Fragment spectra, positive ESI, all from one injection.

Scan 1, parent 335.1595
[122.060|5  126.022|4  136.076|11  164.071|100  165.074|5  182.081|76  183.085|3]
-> Ion formula C17H23N2O5+; adduct and structure open. Confidence 0.97. Retention 3.3 min.
Peaks: 122.060 = C7H8NO+; 136.076 = C8H10NO+; 164.071 = C9H10NO2+; 182.081 = C9H12NO3+
Candidates for C17H22N2O5 [M+H]+, with the chance of each: CC(=O)c1c(C)[nH]c(C(=O)N2CC3COCCC3(C(=O)O)C2)c1C, p=0.34; none of these, p=0.66

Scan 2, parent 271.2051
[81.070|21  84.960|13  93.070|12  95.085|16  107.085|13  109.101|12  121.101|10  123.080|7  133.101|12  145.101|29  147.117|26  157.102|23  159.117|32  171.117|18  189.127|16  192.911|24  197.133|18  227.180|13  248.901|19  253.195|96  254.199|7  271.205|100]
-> Ion formula C19H27O+; adduct and structure open. Likely class: Steroids and steroid derivatives. Confidence 1.00. Retention 3.4 min.
Peaks: 81.070 = C6H9+; 93.070 = C7H9+; 95.085 = C7H11+; 107.085 = C8H11+; 109.101 = C8H13+; 121.101 = C9H13+; 123.080 = C8H11O+; 133.101 = C10H13+; 145.101 = C11H13+; 147.117 = C11H15+; 157.102 = C12H13+; 159.117 = C12H15+; 171.117 = C13H15+; 189.127 = C13H17O+; 197.133 = C15H17+; 227.180 = C17H23+; 253.195 = C19H25+; 271.205 = precursor

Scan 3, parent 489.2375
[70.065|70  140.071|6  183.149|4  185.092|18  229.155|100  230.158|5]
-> Ion formula C21H37N4O7S+; adduct and structure open. Confidence 0.98. Retention 3.0 min.
Peaks: 70.065 = C4H8N+; 140.071 = C7H10NO2+; 185.092 = C8H13N2O3+; 229.155 = C11H21N2O3+

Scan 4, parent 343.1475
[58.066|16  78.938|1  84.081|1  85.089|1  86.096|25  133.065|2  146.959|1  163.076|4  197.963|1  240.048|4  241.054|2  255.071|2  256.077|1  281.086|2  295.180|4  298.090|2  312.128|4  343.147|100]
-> Ion C19H23N2O2S+, likely [M+H]+ of C19H22N2O2S; structure open. Confidence 0.91. Retention 3.1 min.
Peaks: 58.066 = C3H8N+; 84.081 = C5H10N+; 86.096 = C5H12N+; 133.065 = C9H9O+; 163.076 = C10H11O2+; 240.048 = C14H10NOS+; 295.180 = C19H23N2O+; 298.090 = C17H16NO2S+; 312.128 = C18H20N2OS+•; 343.147 = precursor
Candidates for C19H22N2O2S [M+H]+, with the chance of each: CC(=O)c1ccc2c(c1)N(CCCN(C)C)c1ccccc1S2=O (in silico), p=0.18; none of these, p=0.82

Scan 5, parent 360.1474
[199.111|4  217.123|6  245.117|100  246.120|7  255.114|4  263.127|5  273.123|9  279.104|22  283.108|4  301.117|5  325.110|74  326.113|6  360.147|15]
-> Ion C16H26NO6S+, likely [M+NH4]+ of C16H22O6S; structure open. Confidence 0.90. Retention 3.4 min.
Peaks: 217.123 = C14H17O2+; 245.117 = C15H17O3+; 263.127 = C15H19O4+; 279.104 = C15H19O3S+; 325.110 = C16H21O5S+; 360.147 = precursor
Candidates for C16H22O6S [M+NH4]+, with the chance of each: C=C1CC(O)C2C(CS(=O)OC)C(=O)OC2C2C(C)C(=O)CC12, p=0.15; CC1CC2OC(=O)C(CS(C)(=O)=O)C2C(O)C2(C)C(=O)C=CC12, p=0.07; C=C1CC(O)C2C(CS(C)(=O)=O)C(=O)OC2C2C(C)C(=O)CC12, p=0.07; none of these, p=0.71

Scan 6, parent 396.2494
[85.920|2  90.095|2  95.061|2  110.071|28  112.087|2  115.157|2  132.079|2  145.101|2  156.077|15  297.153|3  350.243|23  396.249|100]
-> Ion C20H34N3O5+, likely [M+H]+ of C20H33N3O5; structure open. Likely class: Carboxylic acids and derivatives. Confidence 0.95. Retention 3.5 min.
Peaks: 95.061 = C5H7N2+; 110.071 = C5H8N3+; 112.087 = C5H10N3+; 145.101 = C11H13+; 156.077 = C6H10N3O2+; 350.243 = C19H32N3O3+; 396.249 = precursor
Candidates for C20H33N3O5 [M+H]+, with the chance of each: O=C(O)CCCCCCCCCCCCC(=O)NC(Cc1cnc[nH]1)C(=O)O (in silico), p=0.20; none of these, p=0.80

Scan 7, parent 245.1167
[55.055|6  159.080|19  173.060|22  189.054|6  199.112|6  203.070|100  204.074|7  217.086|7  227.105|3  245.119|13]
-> Ion formula C15H17O3+; adduct and structure open. Confidence 1.00. Retention 3.7 min.
Peaks: 55.055 = C4H7+; 159.080 = C11H11O+; 173.060 = C11H9O2+; 189.054 = C11H9O3+; 199.112 = C14H15O+; 203.070 = C12H11O3+; 217.086 = C13H13O3+; 245.119 = precursor

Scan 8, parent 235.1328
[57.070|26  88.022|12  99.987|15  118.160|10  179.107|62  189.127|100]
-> Ion formula C14H19O3+; adduct and structure open. Confidence 0.98. Retention 3.3 min.
Peaks: 57.070 = C4H9+; 179.107 = C11H15O2+; 189.127 = C13H17O+

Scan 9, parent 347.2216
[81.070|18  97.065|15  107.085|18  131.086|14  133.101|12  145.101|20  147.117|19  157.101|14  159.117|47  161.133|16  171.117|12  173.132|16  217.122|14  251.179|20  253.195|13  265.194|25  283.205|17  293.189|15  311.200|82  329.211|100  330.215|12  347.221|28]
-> Level 3: related to the [M+H]+ ion of Digitoxigenin, CC12CCC(O)CC1CCC1C2CCC2(C)C(C3=CC(=O)OC3)CCC12O, with -C2H4 (-28.0313 Da). That gives C21H30O4 ([M+H]+). Treat the relationship as a lead only. Retention 3.4 min.
Peaks: 81.070 = C6H9+; 107.085 = C8H11+; 131.086 = C10H11+; 133.101 = C10H13+; 145.101 = C11H13+; 147.117 = C11H15+; 157.101 = C12H13+; 159.117 = C12H15+; 161.133 = C12H17+; 171.117 = C13H15+; 173.132 = C13H17+; 217.122 = C14H17O2+; 251.179 = C19H23+; 265.194 = C20H25+; 293.189 = C21H25O+; 311.200 = C21H27O2+; 329.211 = C21H29O3+; 347.221 = precursor

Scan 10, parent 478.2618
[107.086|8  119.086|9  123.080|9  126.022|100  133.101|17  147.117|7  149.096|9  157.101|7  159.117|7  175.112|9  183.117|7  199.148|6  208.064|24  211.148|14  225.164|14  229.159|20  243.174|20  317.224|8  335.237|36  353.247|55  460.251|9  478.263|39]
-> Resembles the [M+H]+ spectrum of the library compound (CC(CCC(=O)NCCS(=O)(=O)O)C1CCC2C3C=CC4CC(=O)CCC4(C)C3CC(O)C12C, m/z 496.2727); the precursor differs by -H2O. Ion formula C26H40NO5S+. Reads as water lost: an anhydro form, or an in-source dehydration ion of the same compound. Retention 3.6 min.
Peaks: 107.086 = C8H11+; 119.086 = C9H11+; 123.080 = C8H11O+; 126.022 = C2H8NO3S+; 133.101 = C10H13+; 147.117 = C11H15+; 149.096 = C10H13O+; 157.101 = C12H13+; 159.117 = C12H15+; 175.112 = C12H15O+; 183.117 = C14H15+; 199.148 = C15H19+; 208.064 = C7H14NO4S+; 211.148 = C16H19+; 225.164 = C17H21+; 229.159 = C16H21O+; 243.174 = C17H23O+; 335.237 = C24H31O+; 353.247 = C24H33O2+; 460.251 = C26H38NO4S+; 478.263 = precursor

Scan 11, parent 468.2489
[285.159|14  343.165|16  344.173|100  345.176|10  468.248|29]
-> Ion formula C26H34N3O5+; adduct and structure open. Possibly formed in the source. Confidence 0.95. Retention 3.6 min.
Peaks: 343.165 = C19H23N2O4+; 344.173 = C19H24N2O4+•; 468.248 = precursor

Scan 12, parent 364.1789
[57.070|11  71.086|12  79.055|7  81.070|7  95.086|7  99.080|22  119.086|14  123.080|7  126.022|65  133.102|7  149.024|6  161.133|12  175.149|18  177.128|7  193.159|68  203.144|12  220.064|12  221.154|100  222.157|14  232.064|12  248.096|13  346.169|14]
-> Ion C16H30NO6S+, likely [M+H]+ of C16H29NO6S; structure open. Likely class: Fatty Acyls. Confidence 0.91. Retention 3.1 min.
Peaks: 57.070 = C4H9+; 71.086 = C5H11+; 79.055 = C6H7+; 81.070 = C6H9+; 95.086 = C7H11+; 99.080 = C6H11O+; 119.086 = C9H11+; 123.080 = C8H11O+; 126.022 = C2H8NO3S+; 133.102 = C10H13+; 149.024 = C8H5O3+; 161.133 = C12H17+; 175.149 = C13H19+; 177.128 = C12H17O+; 193.159 = C13H21O+; 203.144 = C14H19O+; 220.064 = C8H14NO4S+; 221.154 = C14H21O2+; 232.064 = C9H14NO4S+; 248.096 = C10H18NO4S+; 346.169 = C16H28NO5S+
Candidates for C16H29NO6S [M+H]+, with the chance of each: CCCCCC(=O)CCC(=O)CCCCC(=O)NCCS(=O)(=O)O (in silico), p=0.15; CCCCCC(=O)CCCC(=O)CCCC(=O)NCCS(=O)(=O)O (in silico), p=0.03; none of these, p=0.82

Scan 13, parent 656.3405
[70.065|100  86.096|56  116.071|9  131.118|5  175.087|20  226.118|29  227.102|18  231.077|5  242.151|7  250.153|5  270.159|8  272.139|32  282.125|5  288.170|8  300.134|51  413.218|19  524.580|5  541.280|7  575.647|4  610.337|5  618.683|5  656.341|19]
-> Ion C32H46N7O8+, likely [M+H]+ of C32H45N7O8; structure open. Likely class: Polypeptides. Confidence 0.92. Retention 3.1 min.
Peaks: 70.065 = C4H8N+; 86.096 = C5H12N+; 116.071 = C5H10NO2+; 131.118 = C6H15N2O+; 175.087 = C10H11N2O+; 226.118 = C8H14N6O2+•; 227.102 = C10H15N2O4+; 231.077 = C12H11N2O3+; 242.151 = C11H20N3O3+; 272.139 = C15H18N3O2+; 282.125 = C16H16N3O2+; 300.134 = C16H18N3O3+; 610.337 = C31H44N7O6+; 656.341 = precursor
Candidates for C32H45N7O8 [M+H]+, with the chance of each: CC(C)CC(NC(=O)C(Cc1c[nH]c2ccc(O)cc12)NC(=O)C1CCCN1)C(=O)NC(CCC(N)=O)C(=O)N1CCCC1C(=O)O (in silico), p=0.11; CCC(C)C(NC(=O)C(Cc1c[nH]c2ccc(O)cc12)NC(=O)C1CCCN1)C(=O)NC(CCC(N)=O)C(=O)N1CCCC1C(=O)O (in silico), p=0.03; none of these, p=0.86

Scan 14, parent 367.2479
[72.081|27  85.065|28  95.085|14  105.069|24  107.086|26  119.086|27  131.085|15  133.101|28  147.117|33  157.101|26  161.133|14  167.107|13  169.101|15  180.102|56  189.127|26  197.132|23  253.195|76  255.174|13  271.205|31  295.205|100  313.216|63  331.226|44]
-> Ion C21H35O5+, likely [M+H]+ of C21H34O5; structure open. Confidence 0.95. Retention 3.3 min.
Peaks: 85.065 = C5H9O+; 95.085 = C7H11+; 105.069 = C8H9+; 107.086 = C8H11+; 119.086 = C9H11+; 131.085 = C10H11+; 133.101 = C10H13+; 147.117 = C11H15+; 157.101 = C12H13+; 161.133 = C12H17+; 167.107 = C10H15O2+; 169.101 = C13H13+; 189.127 = C13H17O+; 197.132 = C15H17+; 253.195 = C19H25+; 255.174 = C18H23O+; 271.205 = C19H27O+; 295.205 = C21H27O+; 313.216 = C21H29O2+; 331.226 = C21H31O3+

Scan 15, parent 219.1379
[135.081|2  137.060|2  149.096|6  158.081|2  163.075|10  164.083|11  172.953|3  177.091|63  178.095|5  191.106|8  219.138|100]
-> Ion formula C14H19O2+; adduct and structure open. Confidence 0.99. Retention 3.2 min.
Peaks: 149.096 = C10H13O+; 163.075 = C10H11O2+; 164.083 = C10H12O2+•; 177.091 = C11H13O2+; 191.106 = C12H15O2+; 219.138 = precursor
Candidates for C14H18O2 [M+H]+, with the chance of each: 2,2,7,7-tetramethyl-3,6-dihydrofuro[3,2-g][1]benzofuran, CC1(C)Cc2ccc3c(c2O1)OC(C)(C)C3, p=0.24; 2,2-dimethyl-7-(2-methylprop-2-enoxy)-3H-1-benzofuran, C=C(C)COc1cccc2c1OC(C)(C)C2, p=0.17; none of these, p=0.59

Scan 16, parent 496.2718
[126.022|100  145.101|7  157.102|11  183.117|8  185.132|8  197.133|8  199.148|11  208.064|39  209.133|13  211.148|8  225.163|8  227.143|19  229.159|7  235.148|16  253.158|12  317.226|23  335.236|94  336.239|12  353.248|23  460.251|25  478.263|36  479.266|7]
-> Ion formula C26H42NO6S+; adduct and structure open. Likely class: Steroids and steroid derivatives. Confidence 1.00. Retention 3.6 min.
Peaks: 126.022 = C2H8NO3S+; 145.101 = C11H13+; 157.102 = C12H13+; 183.117 = C14H15+; 185.132 = C14H17+; 197.133 = C15H17+; 199.148 = C15H19+; 208.064 = C7H14NO4S+; 209.133 = C16H17+; 211.148 = C16H19+; 225.163 = C17H21+; 227.143 = C16H19O+; 229.159 = C16H21O+; 235.148 = C18H19+; 253.158 = C18H21O+; 317.226 = C24H29+; 335.236 = C24H31O+; 353.248 = C24H33O2+; 460.251 = C26H38NO4S+; 478.263 = C26H40NO5S+

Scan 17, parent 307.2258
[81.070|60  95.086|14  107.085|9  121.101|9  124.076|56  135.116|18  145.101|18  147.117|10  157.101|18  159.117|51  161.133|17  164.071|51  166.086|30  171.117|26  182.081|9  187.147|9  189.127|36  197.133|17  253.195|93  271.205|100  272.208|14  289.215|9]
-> Ion C19H31O3+, likely [M+H]+ of C19H30O3; structure open. Likely class: Steroids and steroid derivatives. Confidence 0.93. Retention 3.2 min.
Peaks: 81.070 = C6H9+; 95.086 = C7H11+; 107.085 = C8H11+; 121.101 = C9H13+; 135.116 = C10H15+; 145.101 = C11H13+; 147.117 = C11H15+; 157.101 = C12H13+; 159.117 = C12H15+; 161.133 = C12H17+; 187.147 = C14H19+; 189.127 = C13H17O+; 253.195 = C19H25+; 271.205 = C19H27O+
Candidates for C19H30O3 [M+H]+, with the chance of each: CC12CC(O)C3C(CCC4CC(O)CCC43C)C1CCC2=O, p=0.12; Androstenetriol, CC12CCC(O)CC1=CCC1C2CCC2(C)C(O)C(O)CC12, p=0.12; 3beta,7alpha-dihydroxy-5alpha-androstan-17-one, CC12CCC3C(C(O)CC4CC(O)CCC43C)C1CCC2=O, p=0.07; CC12CCC(O)CC1=CCC1C2CCC2(C)C(O)CC(O)C12, p=0.05; CC12CCC3C(CC(O)C4CC(O)CCC43C)C1CCC2=O, p=0.04; none of these, p=0.60

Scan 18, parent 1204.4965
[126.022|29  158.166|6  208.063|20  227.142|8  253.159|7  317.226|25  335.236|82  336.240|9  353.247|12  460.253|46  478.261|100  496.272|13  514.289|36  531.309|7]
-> Unknown. Retention 3.7 min.

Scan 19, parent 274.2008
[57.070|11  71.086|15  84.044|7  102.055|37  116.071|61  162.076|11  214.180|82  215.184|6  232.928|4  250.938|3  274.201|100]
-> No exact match. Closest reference: a known compound, CCCCCCCCNC(CC(=O)O)C(=O)O ([M+H]+ 246.1700), shifted by +28.0313 (+C2H4). Formula C14H27NO4, [M+H]+. The formula is firmer than the structure. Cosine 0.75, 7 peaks. Retention 3.2 min.
Peaks: 57.070 = C4H9+; 71.086 = C5H11+; 84.044 = C4H6NO+; 102.055 = C4H8NO2+; 116.071 = C5H10NO2+; 162.076 = C6H12NO4+; 214.180 = C12H24NO2+; 274.201 = precursor

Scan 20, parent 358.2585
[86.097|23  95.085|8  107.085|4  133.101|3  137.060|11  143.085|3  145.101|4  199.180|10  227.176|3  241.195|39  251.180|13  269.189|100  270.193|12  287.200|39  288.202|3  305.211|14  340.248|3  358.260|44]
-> C19H36NO5+ fits the precursor and fragments; [M+H]+ of C19H35NO5. Structure not assigned. Retention 3.1 min.
Peaks: 86.097 = C5H12N+; 95.085 = C7H11+; 137.060 = C8H9O2+; 145.101 = C11H13+; 241.195 = C18H25+; 269.189 = C19H25O+; 287.200 = C19H27O2+; 305.211 = C19H29O3+; 358.260 = precursor

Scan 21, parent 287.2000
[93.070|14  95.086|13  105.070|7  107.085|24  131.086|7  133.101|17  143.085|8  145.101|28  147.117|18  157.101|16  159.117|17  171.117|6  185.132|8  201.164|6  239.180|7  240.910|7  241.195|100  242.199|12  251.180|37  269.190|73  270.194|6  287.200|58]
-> Ion formula C19H27O2+; adduct and structure open. Likely class: Steroids and steroid derivatives. Confidence 0.98. Possibly an in-source product of scan 20. Retention 3.1 min.
Peaks: 93.070 = C7H9+; 95.086 = C7H11+; 105.070 = C8H9+; 107.085 = C8H11+; 131.086 = C10H11+; 133.101 = C10H13+; 143.085 = C11H11+; 145.101 = C11H13+; 147.117 = C11H15+; 157.101 = C12H13+; 159.117 = C12H15+; 171.117 = C13H15+; 185.132 = C14H17+; 201.164 = C15H21+; 239.180 = C18H23+; 241.195 = C18H25+; 251.180 = C19H23+; 269.190 = C19H25O+; 287.200 = precursor

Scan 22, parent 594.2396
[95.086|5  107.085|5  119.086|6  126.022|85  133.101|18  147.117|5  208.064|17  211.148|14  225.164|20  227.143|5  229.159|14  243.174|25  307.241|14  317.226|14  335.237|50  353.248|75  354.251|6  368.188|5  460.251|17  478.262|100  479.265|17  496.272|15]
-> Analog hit: a known compound | CC(CCC(=O)NCCS(=O)(=O)O)C1CCC2C3CCC4CC(OS(=O)(=O)O)CCC4(C)C3CC(O)C12C | [M+H]+ | delta +13.9793 | +O -H2. Likely C26H43NO10S2, observed as [M+H]+. Treat the relationship as a lead only. Retention 3.5 min.
Peaks: 107.085 = C8H11+; 126.022 = C2H8NO3S+; 133.101 = C10H13+; 147.117 = C11H15+; 208.064 = C7H14NO4S+; 211.148 = C16H19+; 225.164 = C17H21+; 227.143 = C16H19O+; 229.159 = C16H21O+; 243.174 = C17H23O+; 335.237 = C24H31O+; 353.248 = C24H33O2+; 368.188 = C19H30NO4S+

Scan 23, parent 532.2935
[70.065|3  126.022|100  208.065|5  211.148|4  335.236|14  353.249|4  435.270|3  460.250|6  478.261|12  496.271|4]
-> Ion C26H46NO8S+, likely [M+H]+ of C26H45NO8S; structure open. Likely class: Steroids and steroid derivatives. Confidence 0.97. Retention 3.1 min.
Peaks: 126.022 = C2H8NO3S+; 211.148 = C16H19+; 335.236 = C24H31O+; 478.261 = C26H40NO5S+; 496.271 = C26H42NO6S+
Candidates for C26H45NO8S [M+H]+, with the chance of each: CC(CCC(=O)NCCS(=O)(=O)O)C1C(O)CC2C3C(O)C(O)C4CC(O)CCC4(C)C3CCC21C (in silico), p=0.09; CC(CCC(=O)NCCS(=O)(=O)O)C1CCC2C3C(O)CC4C(O)C(O)CCC4(C)C3CC(O)C12C, p=0.07; CC(CCC(=O)NCCS(=O)(=O)O)C1CCC2(O)C3C(O)CC4CC(O)CC(O)C4(C)C3CCC12C, p=0.07; none of these, p=0.77

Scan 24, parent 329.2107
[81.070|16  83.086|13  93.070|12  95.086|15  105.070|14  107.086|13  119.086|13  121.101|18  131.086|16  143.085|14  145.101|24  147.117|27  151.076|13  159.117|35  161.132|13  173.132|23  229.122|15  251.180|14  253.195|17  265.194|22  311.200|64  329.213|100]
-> Level 3: related to the [M+H-H2O]+ ion of Gitoxigenin, CC12CCC(O)CC1CCC1C2CCC2(C)C(C3=CC(=O)OC3)C(O)CC12O, with -C2H4O (-44.0262 Da). Ion formula C21H29O3+. The link is tentative. Retention 3.4 min.
Peaks: 81.070 = C6H9+; 93.070 = C7H9+; 95.086 = C7H11+; 105.070 = C8H9+; 107.086 = C8H11+; 119.086 = C9H11+; 121.101 = C9H13+; 131.086 = C10H11+; 143.085 = C11H11+; 145.101 = C11H13+; 147.117 = C11H15+; 159.117 = C12H15+; 161.132 = C12H17+; 173.132 = C13H17+; 265.194 = C20H25+; 311.200 = C21H27O2+; 329.213 = precursor

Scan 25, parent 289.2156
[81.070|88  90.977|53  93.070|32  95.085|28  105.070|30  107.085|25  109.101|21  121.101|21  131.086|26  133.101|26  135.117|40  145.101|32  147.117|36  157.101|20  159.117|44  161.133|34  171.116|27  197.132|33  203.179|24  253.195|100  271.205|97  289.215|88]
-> Ion formula C19H29O2+; adduct and structure open. Likely class: Steroids and steroid derivatives. Confidence 1.00. Retention 3.4 min.
Peaks: 81.070 = C6H9+; 93.070 = C7H9+; 95.085 = C7H11+; 105.070 = C8H9+; 107.085 = C8H11+; 109.101 = C8H13+; 121.101 = C9H13+; 131.086 = C10H11+; 133.101 = C10H13+; 135.117 = C10H15+; 145.101 = C11H13+; 147.117 = C11H15+; 157.101 = C12H13+; 159.117 = C12H15+; 161.133 = C12H17+; 171.116 = C13H15+; 203.179 = C15H23+; 253.195 = C19H25+; 271.205 = C19H27O+; 289.215 = precursor
Candidates, with the chance of each: Dehydroepiandrosterone, CC12CCC3C(CC=C4CC(O)CCC43C)C1CCC2=O as [M+H]+, p=0.41; CC12CCC3C(CCC4=CCC(O)CC43C)C1CCC2=O as [M+H]+, p=0.11; beta-AET, CC12CCC(O)CC1=CC(O)C1C2CCC2(C)C(O)CCC12 as [M+H-H2O]+, p=0.06; none of these, p=0.42

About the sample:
Source: Mus musculus
Acquired on: Q Exactive
Preparation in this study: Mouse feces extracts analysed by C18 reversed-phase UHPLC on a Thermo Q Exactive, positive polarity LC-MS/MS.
Medium: high-fat diet
Material: feces
Title: SEED - Fpr1
